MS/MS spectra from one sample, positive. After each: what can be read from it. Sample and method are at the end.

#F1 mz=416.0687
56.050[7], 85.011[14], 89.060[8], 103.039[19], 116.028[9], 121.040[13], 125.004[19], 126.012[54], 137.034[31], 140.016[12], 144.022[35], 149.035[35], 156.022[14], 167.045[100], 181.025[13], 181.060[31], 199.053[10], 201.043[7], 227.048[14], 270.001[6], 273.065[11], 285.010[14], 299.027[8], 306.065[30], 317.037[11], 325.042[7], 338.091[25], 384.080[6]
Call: Ion C14H18N5O6S2+, likely [M+H]+ of C14H17N5O6S2; structure open. Retention time: 171 s.
Peaks:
  338.091 C13H16N5O4S+ (loss of CH2O2S)
  325.042 C12H13N4O3S2+ (loss of C2H5NO3)
  317.037 C10H13N4O4S2+ (loss of C4H5NO2)
  306.065 C12H12N5O3S+
  273.065 C9H13N4O4S+
  270.001 C9H8N3O3S2+
  227.048 C9H11N2O3S+
  199.053 C8H11N2O2S+
  181.060 C8H9N2O3+
  167.045 C7H7N2O3+
  156.022 C5H6N3OS+
  149.035 C7H5N2O2+
  144.022 C4H6N3OS+
  140.016 C6H6NOS+
  137.034 C6H5N2O2+
  126.012 C4H4N3S+
  125.004 C4H3N3S+•
  121.040 C6H5N2O+
  116.028 C3H6N3S+
  103.039 C4H7O3+
  89.060 C4H9O2+
  85.011 C4H5S+
  56.050 C3H6N+

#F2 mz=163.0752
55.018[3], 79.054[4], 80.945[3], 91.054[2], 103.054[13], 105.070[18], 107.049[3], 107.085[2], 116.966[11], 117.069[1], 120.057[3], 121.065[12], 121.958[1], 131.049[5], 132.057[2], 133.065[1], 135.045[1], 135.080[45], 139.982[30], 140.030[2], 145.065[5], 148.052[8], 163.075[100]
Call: The ion is C10H11O2+. Retention time: 164 s.
Peaks:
  163.075 C10H11O2+ (precursor)
  148.052 C9H8O2+•
  145.065 C10H9O+ (loss of H2O)
  135.080 C9H11O+ (loss of CO)
  131.049 C9H7O+ (loss of CH4O)
  121.065 C8H9O+ (loss of C2H2O)
  107.049 C7H7O+ (loss of C3H4O)
  105.070 C8H9+ (loss of C2H2O2)
  103.054 C8H7+ (loss of C2H4O2)
  91.054 C7H7+ (loss of C3H4O2)
  79.054 C6H7+ (loss of C4H4O2)
  55.018 C3H3O+

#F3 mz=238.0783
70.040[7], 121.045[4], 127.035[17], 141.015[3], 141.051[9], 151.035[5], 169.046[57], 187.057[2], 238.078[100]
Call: Ion C11H10F2N3O+, likely [M+H]+ of C11H9F2N3O; structure open. Class: Benzene and substituted derivatives. Retention time: 171 s.
Peaks:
  238.078 C11H10F2N3O+ (precursor)
  169.046 C9H7F2O+ (loss of C2H3N3)
  151.035 C9H5F2+ (loss of C2H5N3O)
  141.051 C8H7F2+ (loss of C3H3N3O)
  141.015 C7H3F2O+ (loss of C4H7N3)
  127.035 C7H5F2+
  121.045 C8H6F+
Candidates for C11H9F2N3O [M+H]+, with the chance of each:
  Fc1ccc(C2(Cn3cncn3)CO2)c(F)c1 49%
  not listed 51%

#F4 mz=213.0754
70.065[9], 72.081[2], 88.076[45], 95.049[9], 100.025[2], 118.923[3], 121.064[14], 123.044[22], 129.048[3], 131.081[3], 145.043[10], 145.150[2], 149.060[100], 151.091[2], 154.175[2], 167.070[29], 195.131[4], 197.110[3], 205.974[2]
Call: Ion C10H13O5+, likely [M+H]+ of C10H12O5; structure open. Retention time: 170 s.
Peaks:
  167.070 C9H11O3+ (loss of CH2O2)
  149.060 C9H9O2+ (loss of CH2O2 + H2O)
  123.044 C7H7O2+ (loss of C3H6O3)
  121.064 C8H9O+ (loss of C2H4O4)
  95.049 C6H7O+

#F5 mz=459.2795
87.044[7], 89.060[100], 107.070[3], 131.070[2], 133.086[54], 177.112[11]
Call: C20H42O11, seen as [M+H]+; assigned to decaethylene glycol, OCCOCCOCCOCCOCCOCCOCCOCCOCCOCCO. Class: Organooxygen compounds. Retention time: 165 s.
Peaks:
  177.112 C8H17O4+ (piece *CCOCCOCCOCCO)
  133.086 C6H13O3+ (piece *CCOCCOCCO)
  89.060 C4H9O2+ (piece *CCOCCO)
  87.044 C4H7O2+
Candidates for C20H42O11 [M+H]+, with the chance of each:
  decaethylene glycol, OCCOCCOCCOCCOCCOCCOCCOCCOCCOCCO 92%
  not listed 8%

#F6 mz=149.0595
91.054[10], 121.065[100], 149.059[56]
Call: Ion C9H9O2+, likely [M+H]+ of C9H8O2; structure open. Retention time: 168 s.
Peaks:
  149.059 C9H9O2+ (precursor)
  121.065 C8H9O+ (loss of CO)
  91.054 C7H7+ (loss of C2H2O2)

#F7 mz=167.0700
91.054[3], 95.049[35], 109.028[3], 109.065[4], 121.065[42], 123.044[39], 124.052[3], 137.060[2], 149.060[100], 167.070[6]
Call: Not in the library, but it fragments like 2,6-Dihydroxy-4-Methoxytoluene (COc1cc(O)c(C)c(O)c1) offset by +12.0000 = +C. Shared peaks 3, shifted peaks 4. Ion C9H11O3+, neutral C9H10O3. The link is tentative. May be an in-source fragment of F4. Retention time: 168 s.
Peaks:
  167.070 C9H11O3+ (precursor)
  149.060 C9H9O2+ (loss of H2O)
  137.060 C8H9O2+ (loss of CH2O)
  123.044 C7H7O2+ (loss of C2H4O)
  121.065 C8H9O+ (loss of CH2O2)
  109.065 C7H9O+ (loss of C2H2O2)
  95.049 C6H7O+ (loss of C3H4O2)
  91.054 C7H7+ (loss of C2H4O3)

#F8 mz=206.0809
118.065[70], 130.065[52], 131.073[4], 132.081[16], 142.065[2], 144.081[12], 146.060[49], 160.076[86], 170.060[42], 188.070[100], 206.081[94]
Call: Level 2: Indolelactic acid | C11H11NO3 | [M+H]+ | O=C(O)C(O)Cc1c[nH]c2ccccc12. Class: Organoheterocyclic compounds > Indoles and derivatives. Retention time: 172 s.
Peaks:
  206.081 C11H12NO3+ (precursor)
  188.070 C11H10NO2+ (loss of H2O)
  170.060 C11H8NO+ (loss of 2 H2O)
  160.076 C10H10NO+ (loss of CH2O2)
  146.060 C9H8NO+ (loss of C2H4O2)
  144.081 C10H10N+ (loss of CH2O3)
  142.065 C10H8N+ (loss of CH2O2 + H2O)
  132.081 C9H10N+ (piece *Cc1c[nH]c2ccccc12)
  130.065 C9H8N+ indolylmethyl (quinolinium)
  118.065 C8H8N+ (piece *c1c[nH]c2ccccc12)

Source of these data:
Organism or sample type: Homo sapiens
MS platform: Q Exactive
Preparation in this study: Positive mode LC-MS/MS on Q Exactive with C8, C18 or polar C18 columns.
Method: positive mode, C18 column, Q Exactive
Title: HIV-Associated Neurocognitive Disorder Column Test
